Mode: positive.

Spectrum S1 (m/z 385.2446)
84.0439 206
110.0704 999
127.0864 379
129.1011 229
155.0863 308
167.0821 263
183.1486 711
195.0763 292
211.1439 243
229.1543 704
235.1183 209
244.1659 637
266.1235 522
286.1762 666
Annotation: Fragment formulas: 286.1762 C13H24N3O4+, 244.1659 C11H22N3O3+, 229.1543 C11H21N2O3+, 183.1486 C10H19N2O+, 127.0864 C6H11N2O+, 110.0704 C5H8N3+. Ion C18H33N4O5+, likely [M+H]+ of C18H32N4O5; structure open. Class: Polypeptides. Estimated probability 0.93. Retention time: 168 s.

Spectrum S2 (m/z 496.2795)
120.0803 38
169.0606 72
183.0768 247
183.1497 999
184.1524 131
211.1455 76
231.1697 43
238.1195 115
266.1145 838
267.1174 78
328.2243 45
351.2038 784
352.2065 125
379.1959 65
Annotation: Peaks explained: 266.1145 C12H16N3O4+, 238.1195 C11H16N3O3+, 183.1497 C10H19N2O+, 183.0768 C8H11N2O3+. Ion C23H38N5O7+, likely [M+H]+ of C23H37N5O7; structure open. Estimated probability 0.99. Retention time: 206 s.
Possible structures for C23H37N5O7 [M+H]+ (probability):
  CCC(C)C(NC(=O)C1CCCN1C(=O)CNC(=O)C1CCC(=O)N1)C(=O)NC(C(=O)O)C(C)C (in silico) 15%
  CC(C)CC(NC(=O)C1CCCN1C(=O)CNC(=O)C1CCC(=O)N1)C(=O)NC(C(=O)O)C(C)C (in silico) 4%
  something else 81%

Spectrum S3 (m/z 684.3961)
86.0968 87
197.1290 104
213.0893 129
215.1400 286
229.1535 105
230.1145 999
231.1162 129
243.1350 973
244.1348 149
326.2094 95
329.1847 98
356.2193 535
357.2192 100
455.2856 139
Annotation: Assigned ions: 229.1535 C11H21N2O3+, 215.1400 C10H19N2O3+, 197.1290 C10H17N2O2+, 86.0968 C5H12N+. Ion C31H54N7O10+, likely [M+H]+ of C31H53N7O10; structure open. Class: Carboxylic acids and derivatives. Estimated probability 0.90. Retention time: 204 s.

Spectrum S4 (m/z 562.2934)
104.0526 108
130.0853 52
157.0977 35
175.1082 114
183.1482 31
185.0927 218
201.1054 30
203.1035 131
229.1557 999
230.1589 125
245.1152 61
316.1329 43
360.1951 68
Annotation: Main product ions: 229.1557 C11H21N2O3+, 203.1035 C8H15N2O4+, 185.0927 C8H13N2O3+, 175.1082 C7H15N2O3+. Ion C24H44N5O8S+, likely [M+H]+ of C24H43N5O8S; structure open. Estimated probability 0.90. Retention time: 200 s.

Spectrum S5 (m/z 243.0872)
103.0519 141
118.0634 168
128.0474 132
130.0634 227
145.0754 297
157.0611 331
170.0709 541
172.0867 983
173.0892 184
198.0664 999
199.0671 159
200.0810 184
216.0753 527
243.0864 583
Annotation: Fragment formulas: 198.0664 C11H8N3O+, 172.0867 C10H10N3+. Level 3: C12H10N4O2 | [M+H]+ | lumichrome or isomer | Cc1cc2nc3[nH]c(=O)[nH]c(=O)c3nc2cc1C. Retention time: 225 s.

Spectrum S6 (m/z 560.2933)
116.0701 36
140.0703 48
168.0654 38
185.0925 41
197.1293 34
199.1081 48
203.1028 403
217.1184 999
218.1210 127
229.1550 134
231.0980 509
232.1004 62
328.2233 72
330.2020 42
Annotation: Main product ions: 231.0980 C9H15N2O5+, 217.1184 C9H17N2O4+. Ion C24H42N5O10+, likely [M+H]+ of C24H41N5O10; structure open. Estimated probability 0.97. Retention time: 175 s.
Possible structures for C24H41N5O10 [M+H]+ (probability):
  CCC(C)C(NC(=O)C(CCC(=O)O)NC(=O)C(N)C(C)O)C(=O)N1CCCC1C(=O)NC(C(=O)O)C(C)O (in silico) 12%
  CC(C)CC(NC(=O)C(CCC(=O)O)NC(=O)C(N)C(C)O)C(=O)N1CCCC1C(=O)NC(C(=O)O)C(C)O (in silico) 7%
  something else 81%

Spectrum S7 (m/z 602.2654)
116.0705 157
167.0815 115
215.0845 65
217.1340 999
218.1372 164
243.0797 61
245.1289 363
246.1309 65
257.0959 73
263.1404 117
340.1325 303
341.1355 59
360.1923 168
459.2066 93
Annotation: Fragment formulas: 245.1289 C14H17N2O2+, 217.1340 C13H17N2O+. Ion C29H40N5O7S+, likely [M+H]+ of C29H39N5O7S; structure open. Estimated probability 0.98. Retention time: 242 s.
Possible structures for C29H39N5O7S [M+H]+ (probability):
  CSCCC(NC(=O)C1CCC(=O)N1)C(=O)N1CCCC1C(=O)NC(Cc1ccccc1)C(=O)N1CCCC1C(=O)O (in silico) 22%
  something else 78%

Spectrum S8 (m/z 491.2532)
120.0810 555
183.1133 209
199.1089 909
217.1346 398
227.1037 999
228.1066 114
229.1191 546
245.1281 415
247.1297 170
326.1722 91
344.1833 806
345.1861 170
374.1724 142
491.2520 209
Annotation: Assigned ions: 227.1037 C10H15N2O4+, 199.1089 C9H15N2O3+, 120.0810 C8H10N+. Ion C24H35N4O7+, likely [M+H]+ of C24H34N4O7; structure open. Class: Polypeptides. Estimated probability 0.98. Retention time: 206 s.
Possible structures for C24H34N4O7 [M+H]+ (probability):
  CC(C)C(NC(=O)C(CCC(=O)O)NC(=O)C1CCCN1C(=O)C(N)Cc1ccccc1)C(=O)O (in silico) 23%
  something else 77%

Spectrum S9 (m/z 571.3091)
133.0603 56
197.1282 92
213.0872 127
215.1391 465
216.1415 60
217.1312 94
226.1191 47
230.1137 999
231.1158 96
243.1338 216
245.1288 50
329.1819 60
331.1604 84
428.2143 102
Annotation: Main product ions: 230.1137 C9H16N3O4+, 215.1391 C10H19N2O3+, 197.1282 C10H17N2O2+. Ion C25H43N6O9+, likely [M+H]+ of C25H42N6O9; structure open. Estimated probability 0.97. Retention time: 171 s.
Possible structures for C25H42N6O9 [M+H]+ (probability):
  CCC(C)C(NC(=O)C(N)CCC(=O)O)C(=O)NC(C(=O)N1CCCC1C(=O)NC(CC(N)=O)C(=O)O)C(C)C 49%
  something else 51%

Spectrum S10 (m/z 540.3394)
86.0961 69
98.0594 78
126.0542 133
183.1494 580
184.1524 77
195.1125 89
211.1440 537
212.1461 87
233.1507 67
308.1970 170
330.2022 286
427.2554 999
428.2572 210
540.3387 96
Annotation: Fragments: 308.1970 C16H26N3O3+, 211.1440 C11H19N2O2+, 195.1125 C10H15N2O2+, 183.1494 C10H19N2O+, 126.0542 C6H8NO2+, 98.0594 C5H8NO+. Ion C26H46N5O7+, likely [M+H]+ of C26H45N5O7; structure open. Class: Polypeptides. Estimated probability 0.97. Retention time: 195 s.
Possible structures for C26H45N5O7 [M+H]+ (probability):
  CCC(C)C(N)C(=O)N1CCCC1C(=O)N1CCCC1C(=O)NC(CC(C)C)C(=O)NC(C(=O)O)C(C)O 46%
  CCC(C)C(N)C(=O)N1CCCC1C(=O)N1CCCC1C(=O)NC(C(=O)NC(C(=O)O)C(C)O)C(C)CC (in silico) 4%
  CC(C)CC(N)C(=O)N1CCCC1C(=O)N1CCCC1C(=O)NC(CC(C)C)C(=O)NC(C(=O)O)C(C)O (in silico) 3%
  something else 47%

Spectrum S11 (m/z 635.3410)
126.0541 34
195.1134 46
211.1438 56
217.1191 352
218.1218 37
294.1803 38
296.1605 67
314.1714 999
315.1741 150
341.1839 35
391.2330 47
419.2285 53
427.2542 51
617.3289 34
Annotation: Main product ions: 314.1714 C14H24N3O5+, 296.1605 C14H22N3O4+, 211.1438 C11H19N2O2+. Ion C30H47N6O9+, likely [M+H]+ of C30H46N6O9; structure open. Class: Polypeptides. Estimated probability 0.92. Retention time: 196 s.
Possible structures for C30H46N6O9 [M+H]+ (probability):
  CC(C)CC(NC(=O)C1CCCN1C(=O)C1CCC(=O)N1)C(=O)N1CCCC1C(=O)N1CCCC1C(=O)NC(C(=O)O)C(C)O (in silico) 13%
  CCC(C)C(NC(=O)C1CCCN1C(=O)C1CCC(=O)N1)C(=O)N1CCCC1C(=O)N1CCCC1C(=O)NC(C(=O)O)C(C)O (in silico) 3%
  something else 84%

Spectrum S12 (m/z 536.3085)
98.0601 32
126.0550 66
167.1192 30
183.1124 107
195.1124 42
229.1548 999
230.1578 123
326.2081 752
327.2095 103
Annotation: Fragments: 229.1548 C11H21N2O3+, 195.1124 C10H15N2O2+, 183.1124 C9H15N2O2+, 126.0550 C6H8NO2+. Ion C26H42N5O7+, likely [M+H]+ of C26H41N5O7; structure open. Class: Polypeptides. Estimated probability 1.00. Retention time: 245 s.
Possible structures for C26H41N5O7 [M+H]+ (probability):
  CCC(C)C(NC(=O)C1CCCN1C(=O)C1CCCN1C(=O)C(NC(=O)C1CCC(=O)N1)C(C)C)C(=O)O (in silico) 10%
  CC(C)CC(NC(=O)C1CCCN1C(=O)C1CCCN1C(=O)C(NC(=O)C1CCC(=O)N1)C(C)C)C(=O)O (in silico) 6%
  something else 84%

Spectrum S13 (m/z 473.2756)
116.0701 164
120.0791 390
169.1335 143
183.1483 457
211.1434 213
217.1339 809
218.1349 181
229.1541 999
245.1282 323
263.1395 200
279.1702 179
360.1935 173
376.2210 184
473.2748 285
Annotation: Peaks explained: 229.1541 C11H21N2O3+, 217.1339 C13H17N2O+, 183.1483 C10H19N2O+, 120.0791 C8H10N+. Ion C25H37N4O5+, likely [M+H]+ of C25H36N4O5; structure open. Class: Polypeptides. Estimated probability 0.91. Retention time: 225 s.
Possible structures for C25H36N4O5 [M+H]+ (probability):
  CCC(C)C(NC(=O)C1CCCN1C(=O)C(Cc1ccccc1)NC(=O)C1CCCN1)C(=O)O (in silico) 11%
  CC(C)CC(NC(=O)C1CCCN1C(=O)C(Cc1ccccc1)NC(=O)C1CCCN1)C(=O)O (in silico) 6%
  something else 83%

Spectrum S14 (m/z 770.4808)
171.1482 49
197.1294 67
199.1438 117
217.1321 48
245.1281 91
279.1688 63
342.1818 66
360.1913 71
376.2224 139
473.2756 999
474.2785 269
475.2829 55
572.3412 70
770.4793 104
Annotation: Assigned ions: 245.1281 C14H17N2O2+, 199.1438 C10H19N2O2+. Ion C40H64N7O8+, likely [M+H]+ of C40H63N7O8; structure open. Class: Polypeptides. Estimated probability 0.96. Retention time: 259 s.
Possible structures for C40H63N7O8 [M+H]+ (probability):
  CC(C)CC(NC(=O)C(Cc1ccccc1)NC(=O)C1CCCN1C(=O)C1CCCN1C(=O)C(NC(=O)C(NC(=O)C(N)C(C)C)C(C)C)C(C)C)C(=O)O (in silico) 15%
  something else 85%

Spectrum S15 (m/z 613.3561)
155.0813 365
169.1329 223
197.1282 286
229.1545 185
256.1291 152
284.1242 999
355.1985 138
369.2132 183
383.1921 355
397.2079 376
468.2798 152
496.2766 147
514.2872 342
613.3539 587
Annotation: Main product ions: 514.2872 C23H40N5O8+, 284.1242 C12H18N3O5+, 197.1282 C10H17N2O2+, 155.0813 C7H11N2O2+. Ion C28H49N6O9+, likely [M+H]+ of C28H48N6O9; structure open. Estimated probability 0.93. Retention time: 196 s.

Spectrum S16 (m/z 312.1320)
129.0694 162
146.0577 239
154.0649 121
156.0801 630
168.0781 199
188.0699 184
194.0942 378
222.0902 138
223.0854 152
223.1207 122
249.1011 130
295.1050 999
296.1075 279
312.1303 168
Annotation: Fragments: 295.1050 C17H15N2O3+, 188.0699 C11H10NO2+, 156.0801 C11H10N+, 146.0577 C4H8N3O3+. Ion formula C17H18N3O3+; adduct and structure open. Estimated probability 0.99. Retention time: 254 s.

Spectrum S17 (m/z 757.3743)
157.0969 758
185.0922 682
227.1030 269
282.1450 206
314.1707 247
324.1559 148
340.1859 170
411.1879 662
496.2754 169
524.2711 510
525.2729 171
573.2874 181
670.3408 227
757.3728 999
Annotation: Main product ions: 670.3408 C29H48N7O11+, 185.0922 C8H13N2O3+, 157.0969 C7H13N2O2+. Ion C32H53N8O13+, likely [M+H]+ of C32H52N8O13; structure open. Class: Polypeptides. Estimated probability 0.96. Retention time: 175 s.

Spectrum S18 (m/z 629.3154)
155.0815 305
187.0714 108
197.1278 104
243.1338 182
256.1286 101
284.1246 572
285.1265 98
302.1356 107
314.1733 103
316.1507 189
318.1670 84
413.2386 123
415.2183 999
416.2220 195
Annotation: Main product ions: 284.1246 C12H18N3O5+, 155.0815 C7H11N2O2+. Ion C27H45N6O11+, likely [M+H]+ of C27H44N6O11; structure open. Estimated probability 0.92. Retention time: 195 s.

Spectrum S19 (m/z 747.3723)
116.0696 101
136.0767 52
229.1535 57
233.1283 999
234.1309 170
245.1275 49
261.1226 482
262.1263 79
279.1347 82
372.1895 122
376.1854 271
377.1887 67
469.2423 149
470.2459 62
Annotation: Main product ions: 233.1283 C13H17N2O2+, 229.1535 C11H21N2O3+, 116.0696 C5H10NO2+. Ion C39H51N6O9+, likely [M+H]+ of C39H50N6O9; structure open. Class: Polypeptides. Estimated probability 0.95. Retention time: 261 s.

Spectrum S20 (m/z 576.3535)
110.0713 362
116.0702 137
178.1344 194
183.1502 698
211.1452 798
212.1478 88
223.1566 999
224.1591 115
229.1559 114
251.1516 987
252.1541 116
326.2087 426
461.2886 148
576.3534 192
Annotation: Fragments: 211.1452 C11H19N2O2+, 183.1502 C10H19N2O+, 178.1344 C10H16N3+, 110.0713 C5H8N3+. Ion C28H46N7O6+, likely [M+H]+ of C28H45N7O6; structure open. Class: Polypeptides. Estimated probability 1.00. Retention time: 200 s.
Possible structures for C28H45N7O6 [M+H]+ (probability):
  CC(C)CC(NC(=O)C1CCCN1C(=O)C(CC(C)C)NC(=O)C(N)Cc1cnc[nH]1)C(=O)N1CCCC1C(=O)O 13%
  CCC(C)C(NC(=O)C1CCCN1C(=O)C(NC(=O)C(N)Cc1cnc[nH]1)C(C)CC)C(=O)N1CCCC1C(=O)O (in silico) 4%
  CCC(C)C(NC(=O)C(N)Cc1cnc[nH]1)C(=O)N1CCCC1C(=O)NC(CC(C)C)C(=O)N1CCCC1C(=O)O (in silico) 3%
  something else 80%

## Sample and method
Source given for the study: environmental samples
Acquired on: maXis
Preparation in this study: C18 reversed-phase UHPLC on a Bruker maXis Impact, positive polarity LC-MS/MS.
Material: bacterial isolate
Setting: cave
Project: Cave Bacteria Metabolic Profiling
